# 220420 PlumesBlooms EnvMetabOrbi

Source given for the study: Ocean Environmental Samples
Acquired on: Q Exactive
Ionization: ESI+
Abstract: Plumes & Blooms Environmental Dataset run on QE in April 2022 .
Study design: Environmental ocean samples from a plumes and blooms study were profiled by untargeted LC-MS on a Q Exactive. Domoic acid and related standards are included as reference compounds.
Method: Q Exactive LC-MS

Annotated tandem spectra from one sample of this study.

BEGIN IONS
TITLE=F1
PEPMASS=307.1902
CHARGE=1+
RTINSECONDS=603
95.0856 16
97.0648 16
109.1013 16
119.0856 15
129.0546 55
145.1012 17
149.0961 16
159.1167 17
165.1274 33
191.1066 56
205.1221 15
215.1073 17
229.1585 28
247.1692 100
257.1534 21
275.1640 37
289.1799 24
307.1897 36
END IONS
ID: The ion is C18H27O4+. Estimated probability 1.00.
Annotated peaks: m/z 307.1897 C18H27O4+ (precursor); m/z 289.1799 C18H25O3+ (H2O lost); m/z 275.1640 C17H23O3+ (CH4O lost); m/z 257.1534 C17H21O2+ (CH6O2 lost); m/z 247.1692 C16H23O2+ (C2H4O2 lost); m/z 229.1585 C16H21O+ (C2H6O3 lost); m/z 205.1221 C13H17O2+; m/z 191.1066 C12H15O2+; m/z 165.1274 C11H17O+; m/z 159.1167 C12H15+; m/z 149.0961 C10H13O+; m/z 145.1012 C11H13+; m/z 129.0546 C6H9O3+; m/z 119.0856 C9H11+; m/z 109.1013 C8H13+; m/z 97.0648 C6H9O+; m/z 95.0856 C7H11+

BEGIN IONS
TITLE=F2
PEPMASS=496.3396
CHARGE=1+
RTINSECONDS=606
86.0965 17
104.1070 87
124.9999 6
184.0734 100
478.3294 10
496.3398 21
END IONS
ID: Level 3: LPC 16:0 | C24H50NO7P | [M+H]+.
Annotated peaks: m/z 496.3398 C24H51NO7P+ (precursor); m/z 478.3294 C24H49NO6P+ (H2O lost); m/z 184.0734 C5H15NO4P+; m/z 124.9999 C2H6O4P+; m/z 104.1070 C5H14NO+; m/z 86.0965 C5H12N+

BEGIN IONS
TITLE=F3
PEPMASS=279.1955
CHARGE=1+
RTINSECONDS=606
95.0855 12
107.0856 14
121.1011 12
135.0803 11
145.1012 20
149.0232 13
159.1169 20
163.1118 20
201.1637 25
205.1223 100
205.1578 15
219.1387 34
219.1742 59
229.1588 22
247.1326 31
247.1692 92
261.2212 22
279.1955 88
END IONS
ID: The ion is C17H27O3+. Estimated probability 1.00.
Annotated peaks: m/z 279.1955 C17H27O3+ (precursor); m/z 247.1692 C16H23O2+ (CH4O lost); m/z 229.1588 C16H21O+ (CH6O2 lost); m/z 219.1742 C15H23O+ (C2H4O2 lost); m/z 219.1387 C14H19O2+ (C3H8O lost); m/z 205.1578 C14H21O+ (C3H6O2 lost); m/z 205.1223 C13H17O2+ (C4H10O lost); m/z 201.1637 C15H21+ (C2H6O3 lost); m/z 163.1118 C11H15O+; m/z 159.1169 C12H15+; m/z 145.1012 C11H13+; m/z 135.0803 C9H11O+; m/z 121.1011 C9H13+; m/z 107.0856 C8H11+; m/z 95.0855 C7H11+

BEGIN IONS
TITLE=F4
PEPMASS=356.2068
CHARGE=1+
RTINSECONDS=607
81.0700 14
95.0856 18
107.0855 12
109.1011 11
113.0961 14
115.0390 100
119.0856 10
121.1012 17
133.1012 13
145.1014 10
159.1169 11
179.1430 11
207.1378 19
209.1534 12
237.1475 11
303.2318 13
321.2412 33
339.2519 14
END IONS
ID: Ion C18H30NO6+, likely [M+NH4]+ of C18H26O6; structure open. Estimated probability 0.91.
Annotated peaks: m/z 209.1534 C13H21O2+; m/z 207.1378 C13H19O2+; m/z 179.1430 C12H19O+; m/z 159.1169 C12H15+; m/z 145.1014 C11H13+; m/z 133.1012 C10H13+; m/z 121.1012 C9H13+; m/z 119.0856 C9H11+; m/z 115.0390 C5H7O3+; m/z 113.0961 C7H13O+; m/z 109.1011 C8H13+; m/z 107.0855 C8H11+; m/z 95.0856 C7H11+; m/z 81.0700 C6H9+

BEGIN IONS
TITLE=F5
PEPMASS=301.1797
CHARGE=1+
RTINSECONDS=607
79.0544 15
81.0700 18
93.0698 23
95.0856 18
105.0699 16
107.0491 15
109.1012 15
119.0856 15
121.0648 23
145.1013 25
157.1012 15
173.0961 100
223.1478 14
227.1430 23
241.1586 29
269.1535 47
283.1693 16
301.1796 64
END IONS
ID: The ion is C19H25O3+. Estimated probability 1.00.
Annotated peaks: m/z 301.1796 C19H25O3+ (precursor); m/z 283.1693 C19H23O2+ (H2O lost); m/z 269.1535 C18H21O2+ (CH4O lost); m/z 241.1586 C17H21O+ (C2H4O2 lost); m/z 227.1430 C16H19O+ (C3H6O2 lost); m/z 223.1478 C17H19+ (C2H6O3 lost); m/z 173.0961 C12H13O+; m/z 157.1012 C12H13+; m/z 145.1013 C11H13+; m/z 121.0648 C8H9O+; m/z 119.0856 C9H11+; m/z 109.1012 C8H13+; m/z 107.0491 C7H7O+; m/z 105.0699 C8H9+; m/z 95.0856 C7H11+; m/z 93.0698 C7H9+; m/z 81.0700 C6H9+; m/z 79.0544 C6H7+

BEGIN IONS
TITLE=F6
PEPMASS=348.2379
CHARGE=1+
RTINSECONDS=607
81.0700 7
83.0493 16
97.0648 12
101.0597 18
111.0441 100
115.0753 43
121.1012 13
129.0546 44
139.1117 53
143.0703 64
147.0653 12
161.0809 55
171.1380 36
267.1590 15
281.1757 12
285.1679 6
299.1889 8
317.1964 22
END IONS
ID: Ion C17H34NO6+, likely [M+NH4]+ of C17H30O6; structure open. Class: Fatty Acyls. Estimated probability 1.00.
Annotated peaks: m/z 317.1964 C16H29O6+ (CH5N lost); m/z 281.1757 C16H25O4+ (CH9NO2 lost); m/z 267.1590 C15H23O4+ (C2H11NO2 lost); m/z 171.1380 C10H19O2+; m/z 161.0809 C7H13O4+; m/z 147.0653 C6H11O4+; m/z 143.0703 C7H11O3+; m/z 139.1117 C9H15O+; m/z 129.0546 C6H9O3+; m/z 121.1012 C9H13+; m/z 115.0753 C6H11O2+; m/z 111.0441 C6H7O2+; m/z 101.0597 C5H9O2+; m/z 97.0648 C6H9O+; m/z 83.0493 C5H7O+; m/z 81.0700 C6H9+

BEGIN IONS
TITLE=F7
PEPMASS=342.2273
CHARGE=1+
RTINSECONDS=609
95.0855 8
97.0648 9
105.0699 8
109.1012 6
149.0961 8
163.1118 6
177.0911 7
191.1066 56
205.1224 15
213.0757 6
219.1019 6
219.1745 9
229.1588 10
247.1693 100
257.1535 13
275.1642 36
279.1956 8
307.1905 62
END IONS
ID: Ion C18H32NO5+, likely [M+NH4]+ of C18H28O5; structure open. Estimated probability 0.97.
Annotated peaks: m/z 307.1905 C18H27O4+ (H2O + NH3 lost); m/z 279.1956 C17H27O3+ (CH5NO2 lost); m/z 275.1642 C17H23O3+ (CH9NO2 lost); m/z 257.1535 C17H21O2+ (CH11NO3 lost); m/z 247.1693 C16H23O2+ (C2H9NO3 lost); m/z 229.1588 C16H21O+; m/z 219.1745 C15H23O+; m/z 213.0757 C10H13O5+; m/z 177.0911 C11H13O2+; m/z 163.1118 C11H15O+; m/z 149.0961 C10H13O+; m/z 109.1012 C8H13+; m/z 105.0699 C8H9+; m/z 97.0648 C6H9O+; m/z 95.0855 C7H11+

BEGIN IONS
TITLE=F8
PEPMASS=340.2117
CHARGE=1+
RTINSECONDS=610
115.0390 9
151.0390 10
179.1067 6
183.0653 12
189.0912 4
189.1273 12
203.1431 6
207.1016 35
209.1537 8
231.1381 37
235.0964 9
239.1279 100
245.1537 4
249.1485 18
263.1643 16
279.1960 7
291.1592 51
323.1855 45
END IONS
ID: Ion C18H30NO5+, likely [M+NH4]+ of C18H26O5; structure open. Estimated probability 0.99.
Annotated peaks: m/z 323.1855 C18H27O5+ (NH3 lost); m/z 291.1592 C17H23O4+ (CH7NO lost); m/z 279.1960 C17H27O3+ (CH3NO2 lost); m/z 263.1643 C16H23O3+ (C2H7NO2 lost); m/z 249.1485 C15H21O3+ (C3H9NO2 lost); m/z 245.1537 C16H21O2+ (C2H9NO3 lost); m/z 239.1279 C13H19O4+; m/z 231.1381 C15H19O2+; m/z 209.1537 C13H21O2+; m/z 207.1016 C12H15O3+; m/z 203.1431 C14H19O+; m/z 189.1273 C13H17O+; m/z 183.0653 C9H11O4+; m/z 179.1067 C11H15O2+; m/z 151.0390 C8H7O3+; m/z 115.0390 C5H7O3+

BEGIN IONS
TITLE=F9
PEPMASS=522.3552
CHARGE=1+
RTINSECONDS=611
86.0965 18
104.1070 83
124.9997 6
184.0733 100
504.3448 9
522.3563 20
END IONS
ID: [M+H]+ of LPC 18:1, C26H52NO7P (rule-based lipid annotation). Double-bond position and branching are not determined.
Annotated peaks: m/z 522.3563 C26H53NO7P+ (precursor); m/z 504.3448 C26H51NO6P+ (H2O lost); m/z 184.0733 C5H15NO4P+; m/z 124.9997 C2H6O4P+; m/z 104.1070 C5H14NO+; m/z 86.0965 C5H12N+

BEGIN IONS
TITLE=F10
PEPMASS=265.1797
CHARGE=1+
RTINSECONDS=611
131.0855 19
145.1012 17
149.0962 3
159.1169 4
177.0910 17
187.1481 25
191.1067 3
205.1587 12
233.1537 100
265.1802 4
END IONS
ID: Ion C16H25O3+, likely [M+H]+ of C16H24O3; structure open. Estimated probability 0.70.
Annotated peaks: m/z 265.1802 C16H25O3+ (precursor); m/z 233.1537 C15H21O2+ (CH4O lost); m/z 205.1587 C14H21O+ (C2H4O2 lost); m/z 187.1481 C14H19+ (C2H6O3 lost); m/z 177.0910 C11H13O2+ (C5H12O lost); m/z 145.1012 C11H13+; m/z 131.0855 C10H11+

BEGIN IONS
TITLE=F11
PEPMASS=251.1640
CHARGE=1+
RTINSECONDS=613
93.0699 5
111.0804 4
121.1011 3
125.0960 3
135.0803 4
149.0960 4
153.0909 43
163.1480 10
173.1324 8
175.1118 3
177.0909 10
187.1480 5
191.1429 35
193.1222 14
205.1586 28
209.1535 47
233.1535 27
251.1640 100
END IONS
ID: Ion C15H23O3+, likely [M+H]+ of C15H22O3; structure open. Estimated probability 0.97.
Annotated peaks: m/z 251.1640 C15H23O3+ (precursor); m/z 233.1535 C15H21O2+ (H2O lost); m/z 209.1535 C13H21O2+ (C2H2O lost); m/z 205.1586 C14H21O+ (CH2O2 lost); m/z 193.1222 C12H17O2+ (C3H6O lost); m/z 191.1429 C13H19O+ (C2H4O2 lost); m/z 187.1480 C14H19+ (CH2O2 + H2O lost); m/z 177.0909 C11H13O2+ (C4H10O lost); m/z 175.1118 C12H15O+ (C3H8O2 lost); m/z 173.1324 C13H17+ (C2H6O3 lost); m/z 163.1480 C12H19+ (C3H4O3 lost); m/z 153.0909 C9H13O2+ (C6H10O lost); m/z 149.0960 C10H13O+; m/z 135.0803 C9H11O+; m/z 125.0960 C8H13O+; m/z 121.1011 C9H13+; m/z 111.0804 C7H11O+; m/z 93.0699 C7H9+

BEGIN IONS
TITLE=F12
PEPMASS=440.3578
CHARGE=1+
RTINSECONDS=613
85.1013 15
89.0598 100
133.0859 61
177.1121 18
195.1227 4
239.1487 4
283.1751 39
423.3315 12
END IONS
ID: Ion C22H50NO7+, likely [M+NH4]+ of C22H46O7; structure open. Class: Organooxygen compounds. Estimated probability 0.99.
Ranked candidates for C22H46O7 [M+NH4]+: CCCCCCCCCCOCCOCCOCCOCCOCCOCCO, p=0.45; CC(C)CCCCCCCOCCOCCOCCOCCOCCOCCO, p=0.06; other, p=0.49
Annotated peaks: m/z 423.3315 C22H47O7+ (NH3 lost); m/z 283.1751 C12H27O7+; m/z 195.1227 C8H19O5+; m/z 177.1121 C8H17O4+; m/z 133.0859 C6H13O3+; m/z 89.0598 C4H9O2+; m/z 85.1013 C6H13+

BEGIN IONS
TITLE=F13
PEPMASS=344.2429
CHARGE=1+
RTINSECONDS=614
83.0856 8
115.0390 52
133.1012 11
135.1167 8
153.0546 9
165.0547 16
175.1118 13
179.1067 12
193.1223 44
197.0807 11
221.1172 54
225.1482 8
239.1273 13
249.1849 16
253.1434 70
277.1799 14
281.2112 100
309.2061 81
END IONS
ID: Ion C18H34NO5+, likely [M+NH4]+ of C18H30O5; structure open. Estimated probability 0.98.
Annotated peaks: m/z 309.2061 C18H29O4+ (H2O + NH3 lost); m/z 281.2112 C17H29O3+ (CH5NO2 lost); m/z 277.1799 C17H25O3+ (CH9NO2 lost); m/z 249.1849 C16H25O2+ (C2H9NO3 lost); m/z 225.1482 C13H21O3+; m/z 179.1067 C11H15O2+; m/z 175.1118 C12H15O+; m/z 165.0547 C9H9O3+; m/z 153.0546 C8H9O3+; m/z 135.1167 C10H15+; m/z 133.1012 C10H13+; m/z 115.0390 C5H7O3+; m/z 83.0856 C6H11+

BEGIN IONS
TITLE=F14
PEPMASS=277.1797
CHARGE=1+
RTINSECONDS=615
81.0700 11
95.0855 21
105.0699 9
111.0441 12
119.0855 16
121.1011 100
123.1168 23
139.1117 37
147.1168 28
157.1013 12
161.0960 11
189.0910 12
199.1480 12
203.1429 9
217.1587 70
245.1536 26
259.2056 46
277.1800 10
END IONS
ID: The ion is C17H25O3+. Estimated probability 1.00.
Annotated peaks: m/z 277.1800 C17H25O3+ (precursor); m/z 245.1536 C16H21O2+ (CH4O lost); m/z 217.1587 C15H21O+ (C2H4O2 lost); m/z 203.1429 C14H19O+ (C3H6O2 lost); m/z 199.1480 C15H19+ (C2H6O3 lost); m/z 189.0910 C12H13O2+ (C5H12O lost); m/z 161.0960 C11H13O+; m/z 157.1013 C12H13+; m/z 147.1168 C11H15+; m/z 139.1117 C9H15O+; m/z 123.1168 C9H15+; m/z 121.1011 C9H13+; m/z 119.0855 C9H11+; m/z 111.0441 C6H7O2+; m/z 105.0699 C8H9+; m/z 95.0855 C7H11+; m/z 81.0700 C6H9+

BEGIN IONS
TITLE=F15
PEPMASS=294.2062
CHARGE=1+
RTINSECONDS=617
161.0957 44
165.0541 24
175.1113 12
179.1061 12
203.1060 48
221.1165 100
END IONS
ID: The ion is C17H28NO3+. Estimated probability 1.00.
Annotated peaks: m/z 221.1165 C13H17O3+ (C4H11N lost); m/z 179.1061 C11H15O2+; m/z 175.1113 C12H15O+; m/z 165.0541 C9H9O3+; m/z 161.0957 C11H13O+

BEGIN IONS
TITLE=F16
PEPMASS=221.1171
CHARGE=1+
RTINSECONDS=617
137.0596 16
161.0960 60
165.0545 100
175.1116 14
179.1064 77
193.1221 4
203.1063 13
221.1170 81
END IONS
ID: The ion is C13H17O3+. Estimated probability 1.00.
Annotated peaks: m/z 221.1170 C13H17O3+ (precursor); m/z 203.1063 C13H15O2+ (H2O lost); m/z 193.1221 C12H17O2+ (CO lost); m/z 179.1064 C11H15O2+ (C2H2O lost); m/z 175.1116 C12H15O+ (CH2O2 lost); m/z 165.0545 C9H9O3+ (C4H8 lost); m/z 161.0960 C11H13O+ (C2H4O2 lost); m/z 137.0596 C8H9O2+ (C5H8O lost)

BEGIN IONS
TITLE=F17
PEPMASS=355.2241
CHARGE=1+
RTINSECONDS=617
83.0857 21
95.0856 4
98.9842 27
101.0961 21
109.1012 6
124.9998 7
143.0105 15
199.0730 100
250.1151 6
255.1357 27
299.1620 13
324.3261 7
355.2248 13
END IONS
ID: Ion C16H36O6P+, likely [M+H]+ of C16H35O6P; structure open. Class: Organic phosphoric acids and derivatives. Estimated probability 0.98.
Ranked candidates for C16H35O6P [M+H]+: CCCCOCCOP(=O)(OCCCC)OCCOCCCC (in silico), p=0.22; other, p=0.78
Annotated peaks: m/z 355.2248 C16H36O6P+ (precursor); m/z 299.1620 C12H28O6P+ (C4H8 lost); m/z 255.1357 C10H24O5P+; m/z 199.0730 C6H16O5P+; m/z 143.0105 C2H8O5P+; m/z 124.9998 C2H6O4P+; m/z 109.1012 C8H13+; m/z 101.0961 C6H13O+; m/z 98.9842 H4O4P+; m/z 83.0857 C6H11+

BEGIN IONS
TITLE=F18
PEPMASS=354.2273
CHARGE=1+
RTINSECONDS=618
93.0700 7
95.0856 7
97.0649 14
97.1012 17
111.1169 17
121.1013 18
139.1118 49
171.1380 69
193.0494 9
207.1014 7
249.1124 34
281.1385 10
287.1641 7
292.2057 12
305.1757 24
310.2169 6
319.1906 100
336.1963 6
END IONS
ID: Ion C19H32NO5+, likely [M+NH4]+ of C19H28O5; structure open. Estimated probability 0.92.
Annotated peaks: m/z 319.1906 C19H27O4+ (H2O + NH3 lost); m/z 305.1757 C18H25O4+ (CH7NO lost); m/z 287.1641 C18H23O3+ (CH9NO2 lost); m/z 281.1385 C15H21O5+ (C4H11N lost); m/z 207.1014 C12H15O3+; m/z 193.0494 C10H9O4+; m/z 171.1380 C10H19O2+; m/z 139.1118 C9H15O+; m/z 121.1013 C9H13+; m/z 111.1169 C8H15+; m/z 97.1012 C7H13+; m/z 97.0649 C6H9O+; m/z 95.0856 C7H11+; m/z 93.0700 C7H9+

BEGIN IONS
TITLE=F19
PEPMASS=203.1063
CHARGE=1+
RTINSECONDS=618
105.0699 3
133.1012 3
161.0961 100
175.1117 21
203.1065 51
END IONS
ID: The ion is C13H15O2+. Estimated probability 1.00.
Annotated peaks: m/z 203.1065 C13H15O2+ (precursor); m/z 175.1117 C12H15O+ (CO lost); m/z 161.0961 C11H13O+ (C2H2O lost)

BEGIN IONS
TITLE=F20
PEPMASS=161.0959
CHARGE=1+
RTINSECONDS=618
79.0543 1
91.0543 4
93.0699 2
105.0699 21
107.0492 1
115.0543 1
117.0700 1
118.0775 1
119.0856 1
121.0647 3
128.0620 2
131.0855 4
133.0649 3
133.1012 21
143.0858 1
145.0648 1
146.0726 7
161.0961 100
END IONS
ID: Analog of 4-Phenyl-3-buten-2-one (CC(=O)C=Cc1ccccc1); mass difference +14.0157, +CH2. Likely C11H12O, observed as [M+H]+. Likely change: one more CH2 (methylated form or homolog). The formula is firmer than the structure. Co-elutes with F15, which gives this ion as a fragment: possibly formed in the source.
Annotated peaks: m/z 161.0961 C11H13O+ (precursor); m/z 146.0726 C10H10O+•; m/z 145.0648 C10H9O+ (CH4 lost); m/z 143.0858 C11H11+ (H2O lost); m/z 133.1012 C10H13+ (CO lost); m/z 131.0855 C10H11+ (CH2O lost); m/z 121.0647 C8H9O+ (C3H4 lost); m/z 119.0856 C9H11+ (C2H2O lost); m/z 117.0700 C9H9+ (C2H4O lost); m/z 115.0543 C9H7+ (C2H6O lost); m/z 107.0492 C7H7O+ (C4H6 lost); m/z 105.0699 C8H9+ (C3H4O lost); m/z 93.0699 C7H9+ (C4H4O lost); m/z 91.0543 C7H7+ (C4H6O lost); m/z 79.0543 C6H7+ (C5H6O lost)

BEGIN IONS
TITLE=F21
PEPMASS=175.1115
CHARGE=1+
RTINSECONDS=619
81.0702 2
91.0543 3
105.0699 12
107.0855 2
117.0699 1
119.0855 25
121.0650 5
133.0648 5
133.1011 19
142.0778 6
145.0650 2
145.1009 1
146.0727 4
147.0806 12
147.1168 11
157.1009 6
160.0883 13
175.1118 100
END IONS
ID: The ion is C12H15O+. Estimated probability 1.00.
Annotated peaks: m/z 175.1118 C12H15O+ (precursor); m/z 160.0883 C11H12O+•; m/z 157.1009 C12H13+ (H2O lost); m/z 147.1168 C11H15+ (CO lost); m/z 147.0806 C10H11O+ (C2H4 lost); m/z 146.0727 C10H10O+•; m/z 145.1009 C11H13+ (CH2O lost); m/z 145.0650 C10H9O+ (C2H6 lost); m/z 142.0778 C11H10+•; m/z 133.1011 C10H13+ (C2H2O lost); m/z 133.0648 C9H9O+ (C3H6 lost); m/z 121.0650 C8H9O+ (C4H6 lost); m/z 119.0855 C9H11+ (C3H4O lost); m/z 117.0699 C9H9+ (C3H6O lost); m/z 107.0855 C8H11+ (C4H4O lost); m/z 105.0699 C8H9+ (C4H6O lost); m/z 91.0543 C7H7+ (C5H8O lost); m/z 81.0702 C6H9+ (C6H6O lost)

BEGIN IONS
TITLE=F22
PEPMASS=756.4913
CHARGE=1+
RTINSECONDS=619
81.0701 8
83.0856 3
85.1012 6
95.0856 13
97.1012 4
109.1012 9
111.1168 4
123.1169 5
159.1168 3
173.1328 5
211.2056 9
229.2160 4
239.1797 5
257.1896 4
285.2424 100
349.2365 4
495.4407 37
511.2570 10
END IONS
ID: [M+NH4]+ of SQDG 14:0_14:0, C37H70O12S (rule-based lipid annotation).
Annotated peaks: m/z 511.2570 C23H43O10S+; m/z 495.4407 C31H59O4+; m/z 285.2424 C17H33O3+; m/z 257.1896 C18H25O+; m/z 239.1797 C18H23+; m/z 211.2056 C14H27O+; m/z 173.1328 C13H17+; m/z 123.1169 C9H15+; m/z 111.1168 C8H15+; m/z 109.1012 C8H13+; m/z 97.1012 C7H13+; m/z 95.0856 C7H11+; m/z 85.1012 C6H13+; m/z 81.0701 C6H9+

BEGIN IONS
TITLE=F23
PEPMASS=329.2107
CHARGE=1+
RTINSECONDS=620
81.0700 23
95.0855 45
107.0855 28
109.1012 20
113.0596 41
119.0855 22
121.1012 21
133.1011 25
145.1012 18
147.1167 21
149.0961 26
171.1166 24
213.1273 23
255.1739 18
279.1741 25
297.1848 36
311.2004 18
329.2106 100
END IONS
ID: The ion is C21H29O3+. Estimated probability 1.00.
Annotated peaks: m/z 329.2106 C21H29O3+ (precursor); m/z 311.2004 C21H27O2+ (H2O lost); m/z 297.1848 C20H25O2+ (CH4O lost); m/z 279.1741 C20H23O+ (CH6O2 lost); m/z 255.1739 C18H23O+ (C3H6O2 lost); m/z 213.1273 C15H17O+; m/z 171.1166 C13H15+; m/z 149.0961 C10H13O+; m/z 147.1167 C11H15+; m/z 145.1012 C11H13+; m/z 133.1011 C10H13+; m/z 121.1012 C9H13+; m/z 119.0855 C9H11+; m/z 113.0596 C6H9O2+; m/z 109.1012 C8H13+; m/z 107.0855 C8H11+; m/z 95.0855 C7H11+; m/z 81.0700 C6H9+

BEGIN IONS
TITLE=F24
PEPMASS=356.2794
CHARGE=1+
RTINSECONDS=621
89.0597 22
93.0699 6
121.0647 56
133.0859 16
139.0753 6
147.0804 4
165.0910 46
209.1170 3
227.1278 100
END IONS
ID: The ion is C20H38NO4+. Class: Benzene and substituted derivatives. Estimated probability 1.00.
Annotated peaks: m/z 227.1278 C12H19O4+; m/z 165.0910 C10H13O2+; m/z 139.0753 C8H11O2+; m/z 121.0647 C8H9O+; m/z 93.0699 C7H9+

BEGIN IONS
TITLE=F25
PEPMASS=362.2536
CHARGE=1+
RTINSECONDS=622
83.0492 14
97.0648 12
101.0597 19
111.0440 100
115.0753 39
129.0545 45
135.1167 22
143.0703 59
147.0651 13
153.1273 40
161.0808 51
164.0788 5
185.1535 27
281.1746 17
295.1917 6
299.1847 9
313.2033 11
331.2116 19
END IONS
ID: Ion C18H36NO6+, likely [M+NH4]+ of C18H32O6; structure open. Class: Fatty Acyls. Estimated probability 1.00.
Annotated peaks: m/z 331.2116 C17H31O6+ (CH5N lost); m/z 299.1847 C16H27O5+ (C2H9NO lost); m/z 281.1746 C16H25O4+ (C2H11NO2 lost); m/z 185.1535 C11H21O2+; m/z 161.0808 C7H13O4+; m/z 153.1273 C10H17O+; m/z 147.0651 C6H11O4+; m/z 143.0703 C7H11O3+; m/z 135.1167 C10H15+; m/z 129.0545 C6H9O3+; m/z 115.0753 C6H11O2+; m/z 111.0440 C6H7O2+; m/z 101.0597 C5H9O2+; m/z 97.0648 C6H9O+; m/z 83.0492 C5H7O+

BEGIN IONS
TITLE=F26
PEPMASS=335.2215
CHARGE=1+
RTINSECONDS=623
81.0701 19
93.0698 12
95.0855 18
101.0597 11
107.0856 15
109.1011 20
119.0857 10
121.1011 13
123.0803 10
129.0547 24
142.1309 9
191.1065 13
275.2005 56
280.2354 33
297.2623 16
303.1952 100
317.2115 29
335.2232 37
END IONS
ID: The ion is C20H31O4+. Estimated probability 1.00.
Annotated peaks: m/z 335.2232 C20H31O4+ (precursor); m/z 317.2115 C20H29O3+ (H2O lost); m/z 303.1952 C19H27O3+ (CH4O lost); m/z 275.2005 C18H27O2+ (C2H4O2 lost); m/z 191.1065 C12H15O2+; m/z 129.0547 C6H9O3+; m/z 123.0803 C8H11O+; m/z 121.1011 C9H13+; m/z 119.0857 C9H11+; m/z 109.1011 C8H13+; m/z 107.0856 C8H11+; m/z 101.0597 C5H9O2+; m/z 95.0855 C7H11+; m/z 93.0698 C7H9+; m/z 81.0701 C6H9+

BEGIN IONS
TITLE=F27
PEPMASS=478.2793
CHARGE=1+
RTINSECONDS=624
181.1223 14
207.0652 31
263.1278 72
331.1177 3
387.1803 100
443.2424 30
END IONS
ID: Not annotated.

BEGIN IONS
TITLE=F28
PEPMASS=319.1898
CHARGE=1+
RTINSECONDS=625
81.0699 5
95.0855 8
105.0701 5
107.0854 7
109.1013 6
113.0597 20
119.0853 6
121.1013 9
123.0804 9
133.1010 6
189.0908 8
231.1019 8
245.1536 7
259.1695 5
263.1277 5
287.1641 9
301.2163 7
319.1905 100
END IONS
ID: The ion is C19H27O4+. Estimated probability 0.94.
Annotated peaks: m/z 319.1905 C19H27O4+ (precursor); m/z 287.1641 C18H23O3+ (CH4O lost); m/z 263.1277 C15H19O4+ (C4H8 lost); m/z 259.1695 C17H23O2+ (C2H4O2 lost); m/z 245.1536 C16H21O2+ (C3H6O2 lost); m/z 231.1019 C14H15O3+ (C5H12O lost); m/z 189.0908 C12H13O2+; m/z 133.1010 C10H13+; m/z 123.0804 C8H11O+; m/z 121.1013 C9H13+; m/z 119.0853 C9H11+; m/z 113.0597 C6H9O2+; m/z 109.1013 C8H13+; m/z 107.0854 C8H11+; m/z 105.0701 C8H9+; m/z 95.0855 C7H11+; m/z 81.0699 C6H9+

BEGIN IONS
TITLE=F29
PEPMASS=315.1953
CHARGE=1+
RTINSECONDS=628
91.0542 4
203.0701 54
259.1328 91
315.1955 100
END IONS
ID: The ion is C20H27O3+. Estimated probability 1.00.
Annotated peaks: m/z 315.1955 C20H27O3+ (precursor); m/z 259.1328 C16H19O3+ (C4H8 lost); m/z 203.0701 C12H11O3+; m/z 91.0542 C7H7+
